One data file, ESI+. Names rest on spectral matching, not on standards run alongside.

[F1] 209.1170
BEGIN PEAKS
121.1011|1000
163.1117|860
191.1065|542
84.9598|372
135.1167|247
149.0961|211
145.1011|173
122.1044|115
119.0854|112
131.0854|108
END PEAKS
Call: Ion formula C12H17O3+; adduct and structure open. (p = 1.00). Observed at 131 s.
Peak assignments: m/z 191.1065 C12H15O2+ loss of H2O | m/z 163.1117 C11H15O+ loss of CH2O2 | m/z 149.0961 C10H13O+ loss of C2H4O2 | m/z 145.1011 C11H13+ loss of CH2O2 + H2O | m/z 135.1167 C10H15+ loss of C2H2O3 | m/z 131.0854 C10H11+ loss of C2H6O3 | m/z 121.1011 C9H13+ loss of C3H4O3 | m/z 119.0854 C9H11+ loss of C3H6O3

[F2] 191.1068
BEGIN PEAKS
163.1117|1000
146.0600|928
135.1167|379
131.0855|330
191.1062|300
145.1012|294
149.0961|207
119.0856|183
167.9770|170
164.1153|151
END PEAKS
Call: Ion formula C12H15O2+; adduct and structure open. (p = 0.99). Observed at 132 s.
Peak assignments: m/z 191.1062 C12H15O2+ precursor | m/z 163.1117 C11H15O+ loss of CO | m/z 149.0961 C10H13O+ loss of C2H2O | m/z 145.1012 C11H13+ loss of CH2O2 | m/z 135.1167 C10H15+ loss of C2O2 | m/z 131.0855 C10H11+ loss of C2H4O2 | m/z 119.0856 C9H11+ loss of C3H4O2

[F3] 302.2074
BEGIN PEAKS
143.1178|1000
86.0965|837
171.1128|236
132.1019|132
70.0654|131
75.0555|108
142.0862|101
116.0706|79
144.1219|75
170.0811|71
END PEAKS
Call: C14H28N3O4+; most likely C14H27N3O4 as [M+H]+. No structure assigned. (p = 0.98). Observed at 132 s.
Peak assignments: m/z 171.1128 C8H15N2O2+ | m/z 170.0811 C8H12NO3+ | m/z 143.1178 C7H15N2O+ | m/z 142.0862 C7H12NO2+ | m/z 132.1019 C6H14NO2+ | m/z 116.0706 C5H10NO2+ | m/z 86.0965 C5H12N+ | m/z 75.0555 C2H7N2O+ | m/z 70.0654 C4H8N+
Ranked candidates for C14H27N3O4 [M+H]+: 17% Gly-Ile-Ile, CCC(C)C(NC(=O)C(NC(=O)CN)C(C)CC)C(=O)O | 5% Gly-Leu-Ile, CCC(C)C(NC(=O)C(CC(C)C)NC(=O)CN)C(=O)O | 4% Gly-Ile-Leu, CCC(C)C(NC(=O)CN)C(=O)NC(CC(C)C)C(=O)O | 74% not listed

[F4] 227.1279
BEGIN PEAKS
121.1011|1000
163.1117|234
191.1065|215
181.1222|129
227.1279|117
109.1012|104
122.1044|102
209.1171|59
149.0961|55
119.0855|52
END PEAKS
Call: Ion formula C12H19O4+; adduct and structure open. (p = 1.00). Observed at 132 s.
Peak assignments: m/z 227.1279 C12H19O4+ precursor | m/z 209.1171 C12H17O3+ loss of H2O | m/z 191.1065 C12H15O2+ loss of 2 H2O | m/z 181.1222 C11H17O2+ loss of CH2O2 | m/z 163.1117 C11H15O+ loss of CH2O2 + H2O | m/z 149.0961 C10H13O+ loss of C2H6O3 | m/z 121.1011 C9H13+ | m/z 119.0855 C9H11+ | m/z 109.1012 C8H13+

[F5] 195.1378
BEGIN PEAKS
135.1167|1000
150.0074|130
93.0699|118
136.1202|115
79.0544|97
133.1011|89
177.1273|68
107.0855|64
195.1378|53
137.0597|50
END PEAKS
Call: Ion formula C12H19O2+; adduct and structure open. (p = 1.00). Observed at 133 s.
Peak assignments: m/z 195.1378 C12H19O2+ precursor | m/z 177.1273 C12H17O+ loss of H2O | m/z 137.0597 C8H9O2+ loss of C4H10 | m/z 135.1167 C10H15+ loss of C2H4O2 | m/z 133.1011 C10H13+ loss of C2H6O2 | m/z 107.0855 C8H11+ loss of C4H8O2 | m/z 93.0699 C7H9+ | m/z 79.0544 C6H7+

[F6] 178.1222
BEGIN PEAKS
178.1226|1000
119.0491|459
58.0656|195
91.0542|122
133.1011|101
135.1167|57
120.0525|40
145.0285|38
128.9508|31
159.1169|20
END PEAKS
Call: Ion formula C11H16NO+; adduct and structure open. (p = 1.00). Observed at 133 s.
Peak assignments: m/z 178.1226 C11H16NO+ precursor | m/z 135.1167 C10H15+ loss of HNCO | m/z 133.1011 C10H13+ loss of CH3NO | m/z 119.0491 C8H7O+ loss of C3H9N | m/z 91.0542 C7H7+ loss of C4H9NO | m/z 58.0656 C3H8N+
Ranked candidates for C11H16NO [M]+: 8% (3-formylphenyl)methyl-trimethylazanium, C[N+](C)(C)Cc1cccc(C=O)c1 | 5% (2-formylphenyl)methyl-trimethylazanium, C[N+](C)(C)Cc1ccccc1C=O | 87% not listed

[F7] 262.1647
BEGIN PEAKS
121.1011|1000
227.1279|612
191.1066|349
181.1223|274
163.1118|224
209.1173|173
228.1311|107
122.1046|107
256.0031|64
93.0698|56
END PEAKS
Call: C12H24NO5+; most likely C12H20O5 as [M+NH4]+. No structure assigned. (p = 0.96). Observed at 134 s.
Peak assignments: m/z 227.1279 C12H19O4+ loss of H2O + NH3 | m/z 209.1173 C12H17O3+ loss of 2 H2O + NH3 | m/z 191.1066 C12H15O2+ loss of H9NO3 | m/z 181.1223 C11H17O2+ loss of CH7NO3 | m/z 163.1118 C11H15O+ loss of CH9NO4 | m/z 121.1011 C9H13+ | m/z 93.0698 C7H9+

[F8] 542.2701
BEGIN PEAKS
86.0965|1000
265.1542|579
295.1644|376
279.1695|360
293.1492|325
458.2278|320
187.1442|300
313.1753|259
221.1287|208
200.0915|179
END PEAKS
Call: C25H40N3O10+; most likely C25H39N3O10 as [M+H]+. No structure assigned. Likely class: Carboxylic acids and derivatives. (p = 0.93). Observed at 135 s.
Peak assignments: m/z 458.2278 C24H32N3O6+ loss of CH8O4 | m/z 313.1753 C15H25N2O5+ | m/z 295.1644 C15H23N2O4+ | m/z 293.1492 C15H21N2O4+ | m/z 279.1695 C15H23N2O3+ | m/z 265.1542 C14H21N2O3+ | m/z 221.1287 C12H17N2O2+ | m/z 200.0915 C9H14NO4+ | m/z 187.1442 C9H19N2O2+ | m/z 86.0965 C5H12N+
Ranked candidates for C25H39N3O10 [M+H]+: 16% CC(C)CC(NC(=O)C(NCC(=O)C(O)C(O)C(O)CO)C(C)O)C(=O)NC(Cc1ccccc1)C(=O)O (in silico) | 3% CCC(C)C(NC(=O)C(NCC(=O)C(O)C(O)C(O)CO)C(C)O)C(=O)NC(Cc1ccccc1)C(=O)O (in silico) | 81% not listed

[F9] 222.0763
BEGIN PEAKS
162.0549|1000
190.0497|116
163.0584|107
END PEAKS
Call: C11H12NO4+; most likely C11H11NO4 as [M+H]+. No structure assigned. (p = 0.96). Observed at 138 s.
Peak assignments: m/z 190.0497 C10H8NO3+ loss of CH4O | m/z 162.0549 C9H8NO2+ loss of C2H4O2
Ranked candidates for C11H11NO4 [M+H]+: 12% Methyl 5-hydroxyoxindole-3-acetate, COC(=O)CC1C(=O)Nc2ccc(O)cc21 | 88% not listed

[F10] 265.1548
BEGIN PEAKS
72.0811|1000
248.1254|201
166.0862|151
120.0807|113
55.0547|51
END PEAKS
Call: Level 2: Valylphenylalanine | C14H20N2O3 | [M+H]+ | CC(C)C(N)C(=O)NC(Cc1ccccc1)C(=O)O. Compound class: Organic acids and derivatives > Carboxylic acids and derivatives. Observed at 139 s.
Peak assignments: m/z 166.0862 C9H12NO2+ (*NC(Cc1ccccc1)C(=O)O) | m/z 120.0807 C8H10N+ phenylalanine immonium | m/z 72.0811 C4H10N+ valine immonium | m/z 55.0547 C4H7+

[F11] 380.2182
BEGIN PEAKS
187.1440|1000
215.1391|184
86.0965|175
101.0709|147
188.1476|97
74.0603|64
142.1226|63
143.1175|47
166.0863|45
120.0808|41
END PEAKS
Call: C19H30N3O5+; most likely C19H29N3O5 as [M+H]+. No structure assigned. Likely class: Polypeptides. (p = 1.00). Observed at 140 s.
Peak assignments: m/z 215.1391 C10H19N2O3+ | m/z 187.1440 C9H19N2O2+ | m/z 166.0863 C9H12NO2+ | m/z 143.1175 C7H15N2O+ | m/z 142.1226 C8H16NO+ | m/z 120.0808 C8H10N+ | m/z 101.0709 C4H9N2O+ | m/z 86.0965 C5H12N+ | m/z 74.0603 C3H8NO+
Ranked candidates for C19H29N3O5 [M+H]+: 44% Thr-Ile-Phe, CCC(C)C(NC(=O)C(N)C(C)O)C(=O)NC(Cc1ccccc1)C(=O)O | 7% Thr-Leu-Phe, CC(C)CC(NC(=O)C(N)C(C)O)C(=O)NC(Cc1ccccc1)C(=O)O | 49% not listed

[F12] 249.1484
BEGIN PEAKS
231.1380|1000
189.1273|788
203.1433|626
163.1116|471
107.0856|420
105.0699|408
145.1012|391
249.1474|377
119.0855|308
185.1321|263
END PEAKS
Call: Ion formula C15H21O3+; adduct and structure open. (p = 1.00). Observed at 147 s.
Peak assignments: m/z 249.1474 C15H21O3+ precursor | m/z 231.1380 C15H19O2+ loss of H2O | m/z 203.1433 C14H19O+ loss of CH2O2 | m/z 189.1273 C13H17O+ loss of C2H4O2 | m/z 185.1321 C14H17+ loss of CH2O2 + H2O | m/z 163.1116 C11H15O+ loss of C4H6O2 | m/z 145.1012 C11H13+ | m/z 119.0855 C9H11+ | m/z 107.0856 C8H11+ | m/z 105.0699 C8H9+

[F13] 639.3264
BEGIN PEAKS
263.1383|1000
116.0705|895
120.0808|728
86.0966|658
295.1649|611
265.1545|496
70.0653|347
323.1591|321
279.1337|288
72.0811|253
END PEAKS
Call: C30H47N4O11+; most likely C30H46N4O11 as [M+H]+. No structure assigned. Likely class: Carboxylic acids and derivatives. (p = 0.95). Observed at 147 s.
Peak assignments: m/z 323.1591 C16H23N2O5+ | m/z 295.1649 C15H23N2O4+ | m/z 279.1337 C14H19N2O4+ | m/z 265.1545 C14H21N2O3+ | m/z 263.1383 C14H19N2O3+ | m/z 120.0808 C8H10N+ | m/z 116.0705 C5H10NO2+ | m/z 86.0966 C5H12N+ | m/z 72.0811 C4H10N+ | m/z 70.0653 C4H8N+
Ranked candidates for C30H46N4O11 [M+H]+: 18% CC(C)CC(NC(=O)C(NCC(=O)C(O)C(O)C(O)CO)C(C)O)C(=O)NC(Cc1ccccc1)C(=O)N1CCCC1C(=O)O (in silico) | 82% not listed

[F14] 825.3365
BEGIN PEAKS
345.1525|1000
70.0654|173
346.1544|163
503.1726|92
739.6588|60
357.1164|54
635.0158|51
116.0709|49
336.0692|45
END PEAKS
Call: No annotation. Observed at 147 s.

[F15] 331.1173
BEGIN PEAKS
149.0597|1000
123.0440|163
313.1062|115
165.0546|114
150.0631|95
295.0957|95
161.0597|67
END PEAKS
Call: C18H19O6+; most likely C18H18O6 as [M+H]+. No structure assigned. Likely class: Furanoid lignans. (p = 0.99). Observed at 147 s.
Peak assignments: m/z 313.1062 C18H17O5+ loss of H2O | m/z 295.0957 C18H15O4+ loss of 2 H2O | m/z 165.0546 C9H9O3+ | m/z 161.0597 C10H9O2+ | m/z 149.0597 C9H9O2+ | m/z 123.0440 C7H7O2+
Ranked candidates for C18H18O6 [M+H]+: 13% 3,4-bis[(3,4-dihydroxyphenyl)methyl]oxolan-2-one, O=C1OCC(Cc2ccc(O)c(O)c2)C1Cc1ccc(O)c(O)c1 | 6% O=C1OCC(Cc2cc(O)cc(O)c2)C1Cc1cc(O)cc(O)c1 (in silico) | 81% not listed

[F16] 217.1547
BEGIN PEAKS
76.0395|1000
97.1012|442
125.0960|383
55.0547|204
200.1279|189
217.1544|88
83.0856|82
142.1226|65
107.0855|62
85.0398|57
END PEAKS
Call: Ion formula C10H21N2O3+; adduct and structure open. Likely class: Carboxylic acids and derivatives. (p = 0.97). Observed at 149 s.
Peak assignments: m/z 217.1544 C10H21N2O3+ precursor | m/z 200.1279 C10H18NO3+ loss of NH3 | m/z 142.1226 C8H16NO+ loss of C2H5NO2 | m/z 125.0960 C8H13O+ loss of C2H8N2O2 | m/z 107.0855 C8H11+ | m/z 97.1012 C7H13+ | m/z 85.0398 C3H5N2O+ | m/z 83.0856 C6H11+ | m/z 76.0395 C2H6NO2+ | m/z 55.0547 C4H7+

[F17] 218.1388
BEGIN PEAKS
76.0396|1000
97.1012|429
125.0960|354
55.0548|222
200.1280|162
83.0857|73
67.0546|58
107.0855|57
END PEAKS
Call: Ion formula C10H20NO4+; adduct and structure open. Likely class: Carboxylic acids and derivatives. (p = 1.00). Observed at 151 s.
Peak assignments: m/z 200.1280 C10H18NO3+ loss of H2O | m/z 125.0960 C8H13O+ loss of C2H7NO3 | m/z 107.0855 C8H11+ | m/z 97.1012 C7H13+ | m/z 83.0857 C6H11+ | m/z 76.0396 C2H6NO2+ | m/z 67.0546 C5H7+ | m/z 55.0548 C4H7+

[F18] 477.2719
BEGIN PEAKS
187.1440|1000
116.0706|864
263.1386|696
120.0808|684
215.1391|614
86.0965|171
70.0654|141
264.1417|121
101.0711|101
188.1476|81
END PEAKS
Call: C24H37N4O6+; most likely C24H36N4O6 as [M+H]+. No structure assigned. Likely class: Polypeptides. (p = 0.97). Observed at 152 s.
Peak assignments: m/z 263.1386 C14H19N2O3+ | m/z 215.1391 C10H19N2O3+ | m/z 187.1440 C9H19N2O2+ | m/z 120.0808 C8H10N+ | m/z 116.0706 C5H10NO2+ | m/z 101.0711 C4H9N2O+ | m/z 86.0965 C5H12N+ | m/z 70.0654 C4H8N+
Ranked candidates for C24H36N4O6 [M+H]+: 13% CCC(C)C(NC(=O)C(N)C(C)O)C(=O)NC(Cc1ccccc1)C(=O)N1CCCC1C(=O)O (in silico) | 8% CC(C)CC(NC(=O)C(N)C(C)O)C(=O)NC(Cc1ccccc1)C(=O)N1CCCC1C(=O)O (in silico) | 79% not listed

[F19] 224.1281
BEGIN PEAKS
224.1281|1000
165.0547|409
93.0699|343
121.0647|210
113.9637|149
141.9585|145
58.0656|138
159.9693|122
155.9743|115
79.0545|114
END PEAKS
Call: Ion formula C12H18NO3+; adduct and structure open. (p = 1.00). Observed at 153 s.
Peak assignments: m/z 224.1281 C12H18NO3+ precursor | m/z 165.0547 C9H9O3+ loss of C3H9N | m/z 121.0647 C8H9O+ | m/z 93.0699 C7H9+ | m/z 79.0545 C6H7+ | m/z 58.0656 C3H8N+

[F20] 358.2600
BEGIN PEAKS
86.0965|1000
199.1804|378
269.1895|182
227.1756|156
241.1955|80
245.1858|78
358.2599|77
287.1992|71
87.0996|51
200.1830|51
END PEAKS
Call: Unknown. Observed at 155 s.

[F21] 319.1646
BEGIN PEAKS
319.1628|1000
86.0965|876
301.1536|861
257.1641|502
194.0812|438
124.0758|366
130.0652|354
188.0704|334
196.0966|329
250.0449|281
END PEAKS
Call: Unknown. Observed at 155 s.

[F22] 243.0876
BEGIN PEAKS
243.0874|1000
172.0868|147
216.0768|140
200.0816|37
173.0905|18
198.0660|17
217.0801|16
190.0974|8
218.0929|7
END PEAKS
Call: C12H10N4O2, seen as [M+H]+. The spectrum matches lumichrome, Cc1cc2nc3nc(O)nc(O)c3nc2cc1C (MSI level 2). Compound class: Organoheterocyclic compounds / Pteridines and derivatives. Observed at 160 s.
Peak assignments: m/z 243.0874 C12H11N4O2+ precursor | m/z 216.0768 C11H10N3O2+ loss of HCN | m/z 200.0816 C11H10N3O+ loss of HNCO | m/z 198.0660 C11H8N3O+ loss of CH3NO | m/z 172.0868 C10H10N3+ loss of C2HNO2

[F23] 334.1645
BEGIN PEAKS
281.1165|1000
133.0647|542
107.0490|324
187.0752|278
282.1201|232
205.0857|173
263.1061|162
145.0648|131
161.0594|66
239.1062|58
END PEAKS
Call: C18H24NO5+; most likely C18H20O5 as [M+NH4]+. No structure assigned. (p = 0.97). Observed at 161 s.
Peak assignments: m/z 281.1165 C18H17O3+ loss of 2 H2O + NH3 | m/z 263.1061 C18H15O2+ loss of H9NO3 | m/z 239.1062 C16H15O2+ loss of C2H9NO3 | m/z 205.0857 C12H13O3+ | m/z 187.0752 C12H11O2+ | m/z 161.0594 C10H9O2+ | m/z 145.0648 C10H9O+ | m/z 133.0647 C9H9O+ | m/z 107.0490 C7H7O+

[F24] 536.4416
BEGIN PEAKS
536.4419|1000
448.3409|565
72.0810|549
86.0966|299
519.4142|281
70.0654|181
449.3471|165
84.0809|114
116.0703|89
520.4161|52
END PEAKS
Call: Ion formula C31H58N3O4+; adduct and structure open. (p = 0.99). Observed at 162 s.
Peak assignments: m/z 536.4419 C31H58N3O4+ precursor | m/z 519.4142 C31H55N2O4+ loss of NH3 | m/z 448.3409 C27H46NO4+ loss of C4H12N2 | m/z 116.0703 C5H10NO2+ | m/z 86.0966 C5H12N+ | m/z 84.0809 C5H10N+ | m/z 72.0810 C4H10N+ | m/z 70.0654 C4H8N+

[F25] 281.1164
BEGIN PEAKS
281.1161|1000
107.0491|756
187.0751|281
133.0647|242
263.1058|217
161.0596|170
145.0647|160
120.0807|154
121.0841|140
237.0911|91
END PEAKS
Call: Formula only (level 4): ion C18H17O3+; adduct uncertain. May be an in-source fragment of F23. Observed at 163 s.
Peak assignments: m/z 281.1161 C18H17O3+ precursor | m/z 263.1058 C18H15O2+ loss of H2O | m/z 237.0911 C16H13O2+ loss of C2H4O | m/z 187.0751 C12H11O2+ loss of C6H6O | m/z 161.0596 C10H9O2+ | m/z 145.0647 C10H9O+ | m/z 133.0647 C9H9O+ | m/z 107.0491 C7H7O+

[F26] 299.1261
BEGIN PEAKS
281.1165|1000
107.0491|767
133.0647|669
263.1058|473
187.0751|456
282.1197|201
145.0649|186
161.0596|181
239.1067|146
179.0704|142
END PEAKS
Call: Formula C18H18O4, ion [M+H]+. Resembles Enterolactone (O=C1OCC(Cc2cccc(O)c2)C1Cc1cccc(O)c1) but not peak for peak; possibly an isomer. Class: Lignans, neolignans and related compounds > Furanoid lignans. Observed at 163 s.
Peak assignments: m/z 281.1165 C18H17O3+ loss of H2O | m/z 263.1058 C18H15O2+ loss of 2 H2O | m/z 239.1067 C16H15O2+ loss of C2H4O2 | m/z 187.0751 C12H11O2+ | m/z 179.0704 C10H11O3+ | m/z 161.0596 C10H9O2+ | m/z 145.0649 C10H9O+ | m/z 133.0647 C9H9O+ | m/z 107.0491 C7H7O+

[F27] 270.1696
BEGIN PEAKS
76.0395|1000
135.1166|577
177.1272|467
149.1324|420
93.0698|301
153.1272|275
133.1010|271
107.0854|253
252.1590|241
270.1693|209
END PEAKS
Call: C14H24NO4+; most likely C14H23NO4 as [M+H]+. No structure assigned. Likely class: Carboxylic acids and derivatives. (p = 0.71). Observed at 164 s.
Peak assignments: m/z 270.1693 C14H24NO4+ precursor | m/z 252.1590 C14H22NO3+ loss of H2O | m/z 177.1272 C12H17O+ loss of C2H7NO3 | m/z 153.1272 C10H17O+ | m/z 149.1324 C11H17+ | m/z 135.1166 C10H15+ | m/z 133.1010 C10H13+ | m/z 107.0854 C8H11+ | m/z 93.0698 C7H9+ | m/z 76.0395 C2H6NO2+
Ranked candidates for C14H23NO4 [M+H]+: 12% CCCCCC1C(=O)CCC1CC(=O)NCC(=O)O (in silico) | 88% not listed

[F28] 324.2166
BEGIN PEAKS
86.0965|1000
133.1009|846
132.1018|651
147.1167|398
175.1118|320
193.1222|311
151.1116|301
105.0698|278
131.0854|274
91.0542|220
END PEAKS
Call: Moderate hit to JA-L-Ile, CCC=CCC1C(=O)CCC1CC(=O)NC(C(=O)O)C(C)CC; C18H29NO4 as [M+H]+. The formula is firmer than the structure. Compound class: Organic acids and derivatives / Carboxylic acids and derivatives. Observed at 166 s.
Peak assignments: m/z 193.1222 C12H17O2+ | m/z 175.1118 C12H15O+ | m/z 151.1116 C10H15O+ | m/z 147.1167 C11H15+ | m/z 133.1009 C10H13+ | m/z 132.1018 C6H14NO2+ | m/z 131.0854 C10H11+ | m/z 105.0698 C8H9+ | m/z 91.0542 C7H7+ | m/z 86.0965 C5H12N+

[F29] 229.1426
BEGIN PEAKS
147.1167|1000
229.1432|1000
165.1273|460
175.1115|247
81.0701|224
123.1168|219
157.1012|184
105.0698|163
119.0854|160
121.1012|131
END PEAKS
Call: C12H20O4, [M+H]+: FA 12:2;O2 or an isomer (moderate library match). Only the carbons, unsaturation and extra oxygens of the chain are known. Belongs to fatty acid. Observed at 167 s.
Peak assignments: m/z 229.1432 C12H21O4+ precursor | m/z 175.1115 C12H15O+ loss of 3 H2O | m/z 165.1273 C11H17O+ loss of CH2O2 + H2O | m/z 157.1012 C12H13+ loss of H8O4 | m/z 147.1167 C11H15+ loss of CH6O4 | m/z 123.1168 C9H15+ | m/z 121.1012 C9H13+ | m/z 119.0854 C9H11+ | m/z 105.0698 C8H9+ | m/z 81.0701 C6H9+

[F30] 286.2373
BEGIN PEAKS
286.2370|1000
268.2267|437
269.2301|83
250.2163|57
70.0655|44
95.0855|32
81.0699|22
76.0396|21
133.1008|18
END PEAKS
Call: C16H32NO3+; most likely C16H31NO3 as [M+H]+. No structure assigned. (p = 0.85). Observed at 169 s.
Peak assignments: m/z 286.2370 C16H32NO3+ precursor | m/z 268.2267 C16H30NO2+ loss of H2O | m/z 250.2163 C16H28NO+ loss of 2 H2O | m/z 133.1008 C10H13+ | m/z 95.0855 C7H11+ | m/z 81.0699 C6H9+ | m/z 76.0396 C2H6NO2+ | m/z 70.0655 C4H8N+
Ranked candidates for C16H31NO3 [M+H]+: 13% CC1NC(CCCCCCCCCC(=O)O)CCC1O (in silico) | 87% not listed

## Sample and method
Sample origin: Mus musculus
Mass spectrometer: Q Exactive
Sample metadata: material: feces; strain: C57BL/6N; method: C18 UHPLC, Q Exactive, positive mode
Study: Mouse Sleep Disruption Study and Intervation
